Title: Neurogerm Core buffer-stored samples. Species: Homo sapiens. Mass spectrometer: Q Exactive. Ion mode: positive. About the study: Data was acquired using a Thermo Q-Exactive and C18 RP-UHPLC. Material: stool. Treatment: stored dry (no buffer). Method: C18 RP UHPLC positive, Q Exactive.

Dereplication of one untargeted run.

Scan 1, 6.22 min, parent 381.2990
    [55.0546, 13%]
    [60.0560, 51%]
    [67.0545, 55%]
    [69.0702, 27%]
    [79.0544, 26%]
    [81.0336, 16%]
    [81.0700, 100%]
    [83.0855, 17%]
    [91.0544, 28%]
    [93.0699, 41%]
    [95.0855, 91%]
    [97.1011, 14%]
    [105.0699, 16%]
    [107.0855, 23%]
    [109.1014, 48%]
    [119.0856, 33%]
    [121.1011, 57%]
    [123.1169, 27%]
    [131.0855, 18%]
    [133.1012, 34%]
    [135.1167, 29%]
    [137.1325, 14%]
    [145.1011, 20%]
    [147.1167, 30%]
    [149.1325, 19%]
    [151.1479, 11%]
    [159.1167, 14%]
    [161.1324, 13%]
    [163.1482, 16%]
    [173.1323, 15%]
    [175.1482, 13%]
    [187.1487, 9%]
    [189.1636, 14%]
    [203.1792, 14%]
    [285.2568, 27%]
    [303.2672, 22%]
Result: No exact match. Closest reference: MG 18:3 ([M+H]+ 353.2686), shifted by +28.0313 (+C2H4). That gives C23H40O4 ([M+H]+). Most simply C2H4 more (chain two carbons longer, or two methyls), position undetermined. The scaffold is a hypothesis.
Peak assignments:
55.0546: C4H7+
67.0545: C5H7+
69.0702: C5H9+
79.0544: C6H7+
81.0700: C6H9+
83.0855: C6H11+
91.0544: C7H7+
93.0699: C7H9+
95.0855: C7H11+
97.1011: C7H13+
105.0699: C8H9+
107.0855: C8H11+
109.1014: C8H13+
119.0856: C9H11+
121.1011: C9H13+
123.1169: C9H15+
131.0855: C10H11+
133.1012: C10H13+
135.1167: C10H15+
137.1325: C10H17+
145.1011: C11H13+
147.1167: C11H15+
149.1325: C11H17+
151.1479: C11H19+
159.1167: C12H15+
161.1324: C12H17+
163.1482: C12H19+
173.1323: C13H17+
175.1482: C13H19+
187.1487: C14H19+
189.1636: C14H21+
203.1792: C15H23+

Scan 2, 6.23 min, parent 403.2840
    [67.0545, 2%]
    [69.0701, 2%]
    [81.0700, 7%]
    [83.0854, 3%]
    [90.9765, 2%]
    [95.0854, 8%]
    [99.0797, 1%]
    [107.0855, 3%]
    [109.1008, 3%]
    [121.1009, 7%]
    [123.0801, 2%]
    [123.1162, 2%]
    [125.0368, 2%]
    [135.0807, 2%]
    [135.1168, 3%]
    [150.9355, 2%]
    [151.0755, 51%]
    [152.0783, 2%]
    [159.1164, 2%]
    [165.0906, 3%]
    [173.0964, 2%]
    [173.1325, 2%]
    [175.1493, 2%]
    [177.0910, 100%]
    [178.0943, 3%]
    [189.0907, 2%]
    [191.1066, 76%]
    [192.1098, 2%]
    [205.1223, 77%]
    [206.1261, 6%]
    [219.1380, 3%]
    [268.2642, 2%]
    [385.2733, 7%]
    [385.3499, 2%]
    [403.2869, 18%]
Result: The ion is C25H39O4+.
Peak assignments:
81.0700: C6H9+
95.0854: C7H11+
121.1009: C9H13+
151.0755: C9H11O2+
177.0910: C11H13O2+
191.1066: C12H15O2+
205.1223: C13H17O2+
385.2733: C25H37O3+
403.2869: C25H39O4+ (precursor)

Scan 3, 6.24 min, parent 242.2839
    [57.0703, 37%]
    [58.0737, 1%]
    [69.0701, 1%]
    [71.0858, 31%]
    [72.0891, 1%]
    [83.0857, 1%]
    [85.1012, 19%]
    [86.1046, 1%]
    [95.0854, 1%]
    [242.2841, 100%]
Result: The ion is C16H36N+.
Peak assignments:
57.0703: C4H9+
71.0858: C5H11+
85.1012: C6H13+
242.2841: C16H36N+ (precursor)

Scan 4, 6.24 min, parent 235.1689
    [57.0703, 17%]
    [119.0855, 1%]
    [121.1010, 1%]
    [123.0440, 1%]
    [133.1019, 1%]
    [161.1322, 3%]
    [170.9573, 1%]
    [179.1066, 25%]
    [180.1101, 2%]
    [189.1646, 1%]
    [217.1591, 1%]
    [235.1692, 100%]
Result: The ion is C15H23O2+.
Peak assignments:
57.0703: C4H9+
119.0855: C9H11+
121.1010: C9H13+
123.0440: C7H7O2+
161.1322: C12H17+
179.1066: C11H15O2+
235.1692: C15H23O2+ (precursor)

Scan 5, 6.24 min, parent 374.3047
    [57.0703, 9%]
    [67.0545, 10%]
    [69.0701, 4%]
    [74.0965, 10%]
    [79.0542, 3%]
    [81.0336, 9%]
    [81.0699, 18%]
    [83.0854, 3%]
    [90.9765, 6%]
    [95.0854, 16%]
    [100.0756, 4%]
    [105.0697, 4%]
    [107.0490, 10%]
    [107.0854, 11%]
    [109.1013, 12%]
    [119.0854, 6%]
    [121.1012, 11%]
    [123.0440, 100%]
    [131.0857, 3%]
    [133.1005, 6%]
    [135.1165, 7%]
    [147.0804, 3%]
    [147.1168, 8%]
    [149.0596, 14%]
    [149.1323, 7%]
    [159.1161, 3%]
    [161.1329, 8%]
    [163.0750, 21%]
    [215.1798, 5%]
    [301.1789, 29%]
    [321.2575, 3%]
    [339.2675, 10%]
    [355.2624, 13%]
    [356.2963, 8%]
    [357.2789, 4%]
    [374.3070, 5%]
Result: Tentative composition C24H40NO2+.
Peak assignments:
57.0703: C4H9+
67.0545: C5H7+
74.0965: C4H12N+
81.0336: C5H5O+
81.0699: C6H9+
95.0854: C7H11+
107.0490: C7H7O+
107.0854: C8H11+
109.1013: C8H13+
119.0854: C9H11+
121.1012: C9H13+
123.0440: C7H7O2+
133.1005: C10H13+
135.1165: C10H15+
147.1168: C11H15+
149.0596: C9H9O2+
149.1323: C11H17+
161.1329: C12H17+
163.0750: C10H11O2+
215.1798: C16H23+
339.2675: C24H35O+
356.2963: C24H38NO+
374.3070: C24H40NO2+ (precursor)

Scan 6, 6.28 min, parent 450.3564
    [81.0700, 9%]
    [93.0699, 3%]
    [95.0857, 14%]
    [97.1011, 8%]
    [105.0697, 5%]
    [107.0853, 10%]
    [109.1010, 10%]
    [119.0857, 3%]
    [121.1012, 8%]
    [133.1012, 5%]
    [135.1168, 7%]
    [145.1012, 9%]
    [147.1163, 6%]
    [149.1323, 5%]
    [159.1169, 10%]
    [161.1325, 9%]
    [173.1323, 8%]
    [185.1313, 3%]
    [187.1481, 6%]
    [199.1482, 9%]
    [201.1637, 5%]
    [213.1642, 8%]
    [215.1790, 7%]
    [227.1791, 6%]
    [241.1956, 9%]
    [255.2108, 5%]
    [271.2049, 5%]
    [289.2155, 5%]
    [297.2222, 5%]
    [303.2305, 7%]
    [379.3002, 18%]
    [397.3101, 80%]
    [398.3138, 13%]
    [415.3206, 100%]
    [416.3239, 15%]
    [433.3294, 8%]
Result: The ion is C27H48NO4+.
Peak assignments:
81.0700: C6H9+
95.0857: C7H11+
97.1011: C7H13+
105.0697: C8H9+
107.0853: C8H11+
109.1010: C8H13+
121.1012: C9H13+
133.1012: C10H13+
135.1168: C10H15+
145.1012: C11H13+
147.1163: C11H15+
149.1323: C11H17+
159.1169: C12H15+
161.1325: C12H17+
173.1323: C13H17+
187.1481: C14H19+
199.1482: C15H19+
201.1637: C15H21+
213.1642: C16H21+
215.1790: C16H23+
227.1791: C17H23+
241.1956: C18H25+
289.2155: C19H29O2+
303.2305: C20H31O2+
379.3002: C27H39O+
397.3101: C27H41O2+
415.3206: C27H43O3+
433.3294: C27H45O4+

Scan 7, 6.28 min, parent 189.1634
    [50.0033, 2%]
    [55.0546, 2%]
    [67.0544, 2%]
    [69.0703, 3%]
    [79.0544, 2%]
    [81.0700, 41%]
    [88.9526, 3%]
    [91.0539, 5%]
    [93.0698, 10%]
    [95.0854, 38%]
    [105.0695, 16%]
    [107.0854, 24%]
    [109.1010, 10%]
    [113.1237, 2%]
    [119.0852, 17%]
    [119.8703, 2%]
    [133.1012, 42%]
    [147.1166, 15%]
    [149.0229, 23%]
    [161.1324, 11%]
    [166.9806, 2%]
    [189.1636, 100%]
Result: The ion is C14H21+.
Peak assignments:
55.0546: C4H7+
67.0544: C5H7+
69.0703: C5H9+
79.0544: C6H7+
81.0700: C6H9+
91.0539: C7H7+
93.0698: C7H9+
95.0854: C7H11+
105.0695: C8H9+
107.0854: C8H11+
109.1010: C8H13+
119.0852: C9H11+
133.1012: C10H13+
147.1166: C11H15+
161.1324: C12H17+
189.1636: C14H21+ (precursor)

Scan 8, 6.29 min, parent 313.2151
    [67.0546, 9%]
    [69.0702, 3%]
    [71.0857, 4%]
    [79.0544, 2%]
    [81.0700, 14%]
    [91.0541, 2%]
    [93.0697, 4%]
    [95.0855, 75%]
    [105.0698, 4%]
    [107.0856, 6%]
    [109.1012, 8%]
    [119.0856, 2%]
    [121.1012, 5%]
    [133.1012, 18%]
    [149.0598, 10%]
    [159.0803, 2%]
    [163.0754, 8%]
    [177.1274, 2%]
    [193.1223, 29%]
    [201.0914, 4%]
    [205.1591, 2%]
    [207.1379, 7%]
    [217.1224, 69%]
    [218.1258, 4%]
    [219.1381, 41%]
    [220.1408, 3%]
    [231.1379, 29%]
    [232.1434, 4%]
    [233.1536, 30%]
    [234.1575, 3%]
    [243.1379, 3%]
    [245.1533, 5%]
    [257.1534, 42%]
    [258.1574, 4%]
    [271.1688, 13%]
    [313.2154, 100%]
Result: The ion is C21H29O2+.
Peak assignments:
67.0546: C5H7+
69.0702: C5H9+
71.0857: C5H11+
81.0700: C6H9+
93.0697: C7H9+
95.0855: C7H11+
105.0698: C8H9+
107.0856: C8H11+
109.1012: C8H13+
121.1012: C9H13+
133.1012: C10H13+
149.0598: C9H9O2+
163.0754: C10H11O2+
193.1223: C12H17O2+
201.0914: C13H13O2+
207.1379: C13H19O2+
217.1224: C14H17O2+
219.1381: C14H19O2+
231.1379: C15H19O2+
233.1536: C15H21O2+
243.1379: C16H19O2+
245.1533: C16H21O2+
257.1534: C17H21O2+
271.1688: C18H23O2+
313.2154: C21H29O2+ (precursor)

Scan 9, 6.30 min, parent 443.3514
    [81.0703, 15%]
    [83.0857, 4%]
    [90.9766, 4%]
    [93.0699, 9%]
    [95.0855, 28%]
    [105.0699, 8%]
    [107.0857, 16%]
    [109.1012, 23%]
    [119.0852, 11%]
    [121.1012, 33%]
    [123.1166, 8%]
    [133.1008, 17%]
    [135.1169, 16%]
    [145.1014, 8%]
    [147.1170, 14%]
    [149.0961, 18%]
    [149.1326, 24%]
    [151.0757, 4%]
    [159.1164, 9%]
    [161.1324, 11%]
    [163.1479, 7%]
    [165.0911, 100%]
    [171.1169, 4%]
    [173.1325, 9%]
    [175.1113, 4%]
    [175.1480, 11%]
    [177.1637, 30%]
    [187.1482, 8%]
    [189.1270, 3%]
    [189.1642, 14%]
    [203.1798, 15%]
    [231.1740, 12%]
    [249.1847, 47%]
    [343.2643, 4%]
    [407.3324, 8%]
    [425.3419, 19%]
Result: Level 3: related to the [M+H-H2O]+ ion of 24(S)-hydroxycholesterol, CC(C)C(O)CCC(C)C1CCC2C3CC=C4CC(O)CCC4(C)C3CCC12C, with +C2H2O2 (+58.0055 Da). Ion formula C29H47O3+. The formula is firmer than the structure.
Peak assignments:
81.0703: C6H9+
83.0857: C6H11+
93.0699: C7H9+
95.0855: C7H11+
105.0699: C8H9+
107.0857: C8H11+
109.1012: C8H13+
119.0852: C9H11+
121.1012: C9H13+
123.1166: C9H15+
133.1008: C10H13+
135.1169: C10H15+
145.1014: C11H13+
147.1170: C11H15+
149.1326: C11H17+
151.0757: C9H11O2+
159.1164: C12H15+
161.1324: C12H17+
163.1479: C12H19+
165.0911: C10H13O2+
173.1325: C13H17+
175.1480: C13H19+
177.1637: C13H21+
187.1482: C14H19+
189.1642: C14H21+
203.1798: C15H23+
249.1847: C16H25O2+
343.2643: C23H35O2+
425.3419: C29H45O2+

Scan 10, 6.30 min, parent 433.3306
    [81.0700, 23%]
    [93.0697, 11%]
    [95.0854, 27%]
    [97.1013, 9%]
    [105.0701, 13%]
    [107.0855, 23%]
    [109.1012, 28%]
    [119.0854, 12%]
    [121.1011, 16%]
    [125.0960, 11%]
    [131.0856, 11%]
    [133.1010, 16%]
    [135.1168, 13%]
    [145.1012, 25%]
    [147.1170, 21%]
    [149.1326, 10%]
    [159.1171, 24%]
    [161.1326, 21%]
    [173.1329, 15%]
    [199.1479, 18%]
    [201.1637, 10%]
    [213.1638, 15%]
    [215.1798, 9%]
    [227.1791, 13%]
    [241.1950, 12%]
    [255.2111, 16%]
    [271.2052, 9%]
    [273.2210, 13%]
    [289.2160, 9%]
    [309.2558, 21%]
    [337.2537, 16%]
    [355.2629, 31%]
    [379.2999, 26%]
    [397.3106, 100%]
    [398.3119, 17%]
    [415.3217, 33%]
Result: The ion is C27H45O4+. Likely class: Steroids and steroid derivatives.
Peak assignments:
81.0700: C6H9+
93.0697: C7H9+
95.0854: C7H11+
97.1013: C7H13+
105.0701: C8H9+
107.0855: C8H11+
109.1012: C8H13+
119.0854: C9H11+
121.1011: C9H13+
125.0960: C8H13O+
131.0856: C10H11+
133.1010: C10H13+
135.1168: C10H15+
145.1012: C11H13+
147.1170: C11H15+
149.1326: C11H17+
159.1171: C12H15+
161.1326: C12H17+
173.1329: C13H17+
199.1479: C15H19+
201.1637: C15H21+
213.1638: C16H21+
215.1798: C16H23+
227.1791: C17H23+
241.1950: C18H25+
255.2111: C19H27+
271.2052: C19H27O+
273.2210: C19H29O+
289.2160: C19H29O2+
337.2537: C24H33O+
355.2629: C24H35O2+
379.2999: C27H39O+
397.3106: C27H41O2+
415.3217: C27H43O3+

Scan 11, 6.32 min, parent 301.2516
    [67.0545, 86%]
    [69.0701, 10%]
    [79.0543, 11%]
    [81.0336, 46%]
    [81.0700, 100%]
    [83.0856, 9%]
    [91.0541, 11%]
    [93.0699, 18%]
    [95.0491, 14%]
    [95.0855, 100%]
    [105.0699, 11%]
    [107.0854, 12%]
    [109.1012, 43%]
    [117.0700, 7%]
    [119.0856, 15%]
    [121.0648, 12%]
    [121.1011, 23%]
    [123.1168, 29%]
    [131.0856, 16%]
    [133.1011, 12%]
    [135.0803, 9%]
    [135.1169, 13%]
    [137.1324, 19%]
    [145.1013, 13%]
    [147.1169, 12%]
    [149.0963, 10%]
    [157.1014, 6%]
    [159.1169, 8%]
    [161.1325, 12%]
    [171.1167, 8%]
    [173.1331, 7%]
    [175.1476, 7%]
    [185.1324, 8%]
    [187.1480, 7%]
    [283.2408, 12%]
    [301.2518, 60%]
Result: The ion is C21H33O+.
Peak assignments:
67.0545: C5H7+
69.0701: C5H9+
79.0543: C6H7+
81.0336: C5H5O+
81.0700: C6H9+
83.0856: C6H11+
91.0541: C7H7+
93.0699: C7H9+
95.0491: C6H7O+
95.0855: C7H11+
105.0699: C8H9+
107.0854: C8H11+
109.1012: C8H13+
117.0700: C9H9+
119.0856: C9H11+
121.0648: C8H9O+
121.1011: C9H13+
123.1168: C9H15+
131.0856: C10H11+
133.1011: C10H13+
135.0803: C9H11O+
135.1169: C10H15+
137.1324: C10H17+
145.1013: C11H13+
147.1169: C11H15+
149.0963: C10H13O+
157.1014: C12H13+
159.1169: C12H15+
161.1325: C12H17+
171.1167: C13H15+
173.1331: C13H17+
175.1476: C13H19+
185.1324: C14H17+
187.1480: C14H19+
283.2408: C21H31+
301.2518: C21H33O+ (precursor)

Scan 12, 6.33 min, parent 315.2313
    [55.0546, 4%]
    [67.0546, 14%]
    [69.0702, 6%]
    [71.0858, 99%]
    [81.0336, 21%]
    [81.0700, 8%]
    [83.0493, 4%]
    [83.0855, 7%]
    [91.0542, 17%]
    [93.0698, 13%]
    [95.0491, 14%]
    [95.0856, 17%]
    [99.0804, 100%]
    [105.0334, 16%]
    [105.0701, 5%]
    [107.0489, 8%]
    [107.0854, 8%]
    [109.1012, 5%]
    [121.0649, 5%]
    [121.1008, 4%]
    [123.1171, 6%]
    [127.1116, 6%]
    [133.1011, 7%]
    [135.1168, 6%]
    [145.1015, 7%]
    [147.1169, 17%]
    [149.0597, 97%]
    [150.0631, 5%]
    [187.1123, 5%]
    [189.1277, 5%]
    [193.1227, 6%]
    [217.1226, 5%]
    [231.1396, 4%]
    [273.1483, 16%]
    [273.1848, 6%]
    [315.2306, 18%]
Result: The ion is C21H31O2+.
Peak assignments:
55.0546: C4H7+
67.0546: C5H7+
69.0702: C5H9+
71.0858: C5H11+
81.0336: C5H5O+
81.0700: C6H9+
83.0493: C5H7O+
83.0855: C6H11+
91.0542: C7H7+
93.0698: C7H9+
95.0491: C6H7O+
95.0856: C7H11+
99.0804: C6H11O+
105.0334: C7H5O+
105.0701: C8H9+
107.0489: C7H7O+
107.0854: C8H11+
109.1012: C8H13+
121.0649: C8H9O+
121.1008: C9H13+
123.1171: C9H15+
127.1116: C8H15O+
133.1011: C10H13+
135.1168: C10H15+
145.1015: C11H13+
147.1169: C11H15+
149.0597: C9H9O2+
187.1123: C13H15O+
189.1277: C13H17O+
193.1227: C12H17O2+
217.1226: C14H17O2+
273.1848: C18H25O2+
315.2306: C21H31O2+ (precursor)

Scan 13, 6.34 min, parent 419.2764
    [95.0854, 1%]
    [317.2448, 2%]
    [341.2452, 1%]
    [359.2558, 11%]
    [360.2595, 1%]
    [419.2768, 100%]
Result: Likely formula C23H40O5 ([M+Na]+, ion C23H40NaO5+).
Peak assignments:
95.0854: C7H11+
317.2448: C19H34NaO2+
341.2452: C21H34NaO2+
359.2558: C21H36NaO3+
419.2768: C23H40NaO5+ (precursor)
Chance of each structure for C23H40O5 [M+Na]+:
CCCCCC=CCC=CCCCCCCCC(=O)C(O)C(O)COC(C)=O 0.04
C=CCCCCCCCC(OC(C)=O)C1CC(OC(C)=O)C(CCCCC)O1 0.03
CC(=O)OCC(O)CC(=O)CCCCCCCC=CCC=CCCCCCO (in silico) 0.03
something else 0.90

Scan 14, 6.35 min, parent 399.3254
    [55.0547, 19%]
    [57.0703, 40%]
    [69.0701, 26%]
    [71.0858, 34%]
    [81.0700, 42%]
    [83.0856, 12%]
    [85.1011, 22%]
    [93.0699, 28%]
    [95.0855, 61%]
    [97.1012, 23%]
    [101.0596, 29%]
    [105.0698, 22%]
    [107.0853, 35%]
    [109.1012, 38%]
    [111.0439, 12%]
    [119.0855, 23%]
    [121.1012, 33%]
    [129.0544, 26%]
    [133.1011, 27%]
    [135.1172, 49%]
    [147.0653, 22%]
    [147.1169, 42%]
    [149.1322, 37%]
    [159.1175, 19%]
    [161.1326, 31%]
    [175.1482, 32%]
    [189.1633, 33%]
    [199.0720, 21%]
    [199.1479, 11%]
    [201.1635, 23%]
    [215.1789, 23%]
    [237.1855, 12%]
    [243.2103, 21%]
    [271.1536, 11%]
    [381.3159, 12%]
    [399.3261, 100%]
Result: The ion is C27H43O2+.
Peak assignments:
55.0547: C4H7+
57.0703: C4H9+
69.0701: C5H9+
71.0858: C5H11+
81.0700: C6H9+
83.0856: C6H11+
85.1011: C6H13+
93.0699: C7H9+
95.0855: C7H11+
97.1012: C7H13+
101.0596: C5H9O2+
105.0698: C8H9+
107.0853: C8H11+
109.1012: C8H13+
111.0439: C6H7O2+
119.0855: C9H11+
121.1012: C9H13+
133.1011: C10H13+
135.1172: C10H15+
147.1169: C11H15+
149.1322: C11H17+
159.1175: C12H15+
161.1326: C12H17+
175.1482: C13H19+
189.1633: C14H21+
199.1479: C15H19+
201.1635: C15H21+
215.1789: C16H23+
237.1855: C15H25O2+
243.2103: C18H27+
381.3159: C27H41O+
399.3261: C27H43O2+ (precursor)

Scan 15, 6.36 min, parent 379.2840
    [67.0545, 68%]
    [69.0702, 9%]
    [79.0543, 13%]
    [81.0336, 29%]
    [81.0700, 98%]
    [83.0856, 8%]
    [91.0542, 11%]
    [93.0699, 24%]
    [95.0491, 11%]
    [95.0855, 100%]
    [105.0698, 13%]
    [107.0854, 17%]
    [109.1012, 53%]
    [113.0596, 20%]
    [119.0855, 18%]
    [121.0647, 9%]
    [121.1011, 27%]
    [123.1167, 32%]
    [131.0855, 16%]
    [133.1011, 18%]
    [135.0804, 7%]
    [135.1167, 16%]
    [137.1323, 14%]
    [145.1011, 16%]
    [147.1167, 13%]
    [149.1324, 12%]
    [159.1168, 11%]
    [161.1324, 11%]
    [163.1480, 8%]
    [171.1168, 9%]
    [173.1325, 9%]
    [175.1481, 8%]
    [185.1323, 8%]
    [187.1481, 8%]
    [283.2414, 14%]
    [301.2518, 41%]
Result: Likely formula C23H38O4 ([M+H]+, ion C23H39O4+).
Peak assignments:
67.0545: C5H7+
69.0702: C5H9+
79.0543: C6H7+
81.0336: C5H5O+
81.0700: C6H9+
83.0856: C6H11+
91.0542: C7H7+
93.0699: C7H9+
95.0491: C6H7O+
95.0855: C7H11+
105.0698: C8H9+
107.0854: C8H11+
109.1012: C8H13+
113.0596: C6H9O2+
119.0855: C9H11+
121.0647: C8H9O+
121.1011: C9H13+
123.1167: C9H15+
131.0855: C10H11+
133.1011: C10H13+
135.0804: C9H11O+
135.1167: C10H15+
137.1323: C10H17+
145.1011: C11H13+
147.1167: C11H15+
149.1324: C11H17+
159.1168: C12H15+
161.1324: C12H17+
163.1480: C12H19+
171.1168: C13H15+
173.1325: C13H17+
175.1481: C13H19+
185.1323: C14H17+
187.1481: C14H19+
283.2414: C21H31+
301.2518: C21H33O+
Chance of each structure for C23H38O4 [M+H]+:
Persenone A, CCCCCC=CCC=CCCCCCC=CC(=O)CC(O)COC(C)=O 0.12
something else 0.88

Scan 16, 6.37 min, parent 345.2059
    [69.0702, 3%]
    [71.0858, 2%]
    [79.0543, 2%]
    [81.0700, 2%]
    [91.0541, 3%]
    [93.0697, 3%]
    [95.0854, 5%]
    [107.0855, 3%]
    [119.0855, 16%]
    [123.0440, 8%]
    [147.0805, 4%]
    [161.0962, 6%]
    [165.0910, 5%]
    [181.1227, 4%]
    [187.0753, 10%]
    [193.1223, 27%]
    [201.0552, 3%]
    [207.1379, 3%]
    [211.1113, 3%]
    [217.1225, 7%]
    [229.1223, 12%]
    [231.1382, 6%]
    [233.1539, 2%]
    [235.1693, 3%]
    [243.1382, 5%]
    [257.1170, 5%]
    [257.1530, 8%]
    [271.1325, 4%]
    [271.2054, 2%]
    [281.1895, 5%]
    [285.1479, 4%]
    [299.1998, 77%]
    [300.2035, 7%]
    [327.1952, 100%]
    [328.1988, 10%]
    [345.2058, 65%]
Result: [M+H]+ of C21H28O4. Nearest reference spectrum 11-Nor-9-carboxy-.DELTA.9-THC, CCCCCc1cc(O)c2c(c1)OC(C)(C)C1CCC(C(=O)O)=CC21; the fit is partial, so an isomer is as likely.
Peak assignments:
69.0702: C5H9+
95.0854: C7H11+
119.0855: C9H11+
123.0440: C7H7O2+
147.0805: C10H11O+
161.0962: C11H13O+
165.0910: C10H13O2+
187.0753: C12H11O2+
193.1223: C12H17O2+
217.1225: C14H17O2+
229.1223: C15H17O2+
231.1382: C15H19O2+
257.1170: C16H17O3+
257.1530: C17H21O2+
299.1998: C20H27O2+
327.1952: C21H27O3+
345.2058: C21H29O4+ (precursor)

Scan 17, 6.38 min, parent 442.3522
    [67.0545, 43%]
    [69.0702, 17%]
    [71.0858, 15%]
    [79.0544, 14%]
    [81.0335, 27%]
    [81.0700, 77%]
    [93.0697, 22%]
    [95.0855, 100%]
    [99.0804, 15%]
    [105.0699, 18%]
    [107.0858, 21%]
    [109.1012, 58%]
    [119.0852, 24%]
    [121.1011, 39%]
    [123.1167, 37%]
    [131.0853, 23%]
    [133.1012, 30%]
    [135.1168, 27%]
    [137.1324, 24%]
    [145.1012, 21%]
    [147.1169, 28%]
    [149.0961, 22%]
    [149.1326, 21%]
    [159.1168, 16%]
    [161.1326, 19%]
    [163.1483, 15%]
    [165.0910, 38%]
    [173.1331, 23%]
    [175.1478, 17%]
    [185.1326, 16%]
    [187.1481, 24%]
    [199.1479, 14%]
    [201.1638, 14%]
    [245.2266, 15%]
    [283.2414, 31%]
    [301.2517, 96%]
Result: Tentative composition C25H48NO5+.
Peak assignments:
67.0545: C5H7+
69.0702: C5H9+
71.0858: C5H11+
79.0544: C6H7+
81.0335: C5H5O+
81.0700: C6H9+
93.0697: C7H9+
95.0855: C7H11+
99.0804: C6H11O+
105.0699: C8H9+
107.0858: C8H11+
109.1012: C8H13+
119.0852: C9H11+
121.1011: C9H13+
123.1167: C9H15+
131.0853: C10H11+
133.1012: C10H13+
135.1168: C10H15+
137.1324: C10H17+
145.1012: C11H13+
147.1169: C11H15+
149.0961: C10H13O+
149.1326: C11H17+
159.1168: C12H15+
161.1326: C12H17+
163.1483: C12H19+
165.0910: C10H13O2+
173.1331: C13H17+
175.1478: C13H19+
185.1326: C14H17+
187.1481: C14H19+
199.1479: C15H19+
201.1638: C15H21+

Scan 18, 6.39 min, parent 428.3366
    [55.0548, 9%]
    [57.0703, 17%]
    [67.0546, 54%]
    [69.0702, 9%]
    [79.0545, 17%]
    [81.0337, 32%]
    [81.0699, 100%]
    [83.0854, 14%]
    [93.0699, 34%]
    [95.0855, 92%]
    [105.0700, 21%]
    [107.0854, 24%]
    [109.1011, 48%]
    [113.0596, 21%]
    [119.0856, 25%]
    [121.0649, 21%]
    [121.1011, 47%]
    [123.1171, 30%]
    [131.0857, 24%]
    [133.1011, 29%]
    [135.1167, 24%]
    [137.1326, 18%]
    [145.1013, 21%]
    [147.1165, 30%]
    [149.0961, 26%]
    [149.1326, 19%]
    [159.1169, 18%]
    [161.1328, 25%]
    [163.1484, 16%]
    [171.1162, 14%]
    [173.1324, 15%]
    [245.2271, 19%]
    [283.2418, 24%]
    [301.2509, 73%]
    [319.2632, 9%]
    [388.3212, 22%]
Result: Likely formula C24H42O5 ([M+NH4]+, ion C24H46NO5+).
Peak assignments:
55.0548: C4H7+
57.0703: C4H9+
67.0546: C5H7+
69.0702: C5H9+
79.0545: C6H7+
81.0337: C5H5O+
81.0699: C6H9+
83.0854: C6H11+
93.0699: C7H9+
95.0855: C7H11+
105.0700: C8H9+
107.0854: C8H11+
109.1011: C8H13+
113.0596: C6H9O2+
119.0856: C9H11+
121.0649: C8H9O+
121.1011: C9H13+
123.1171: C9H15+
131.0857: C10H11+
133.1011: C10H13+
135.1167: C10H15+
137.1326: C10H17+
145.1013: C11H13+
147.1165: C11H15+
149.0961: C10H13O+
149.1326: C11H17+
159.1169: C12H15+
161.1328: C12H17+
163.1484: C12H19+
171.1162: C13H15+
173.1324: C13H17+
283.2418: C21H31+
301.2509: C21H33O+
319.2632: C21H35O2+
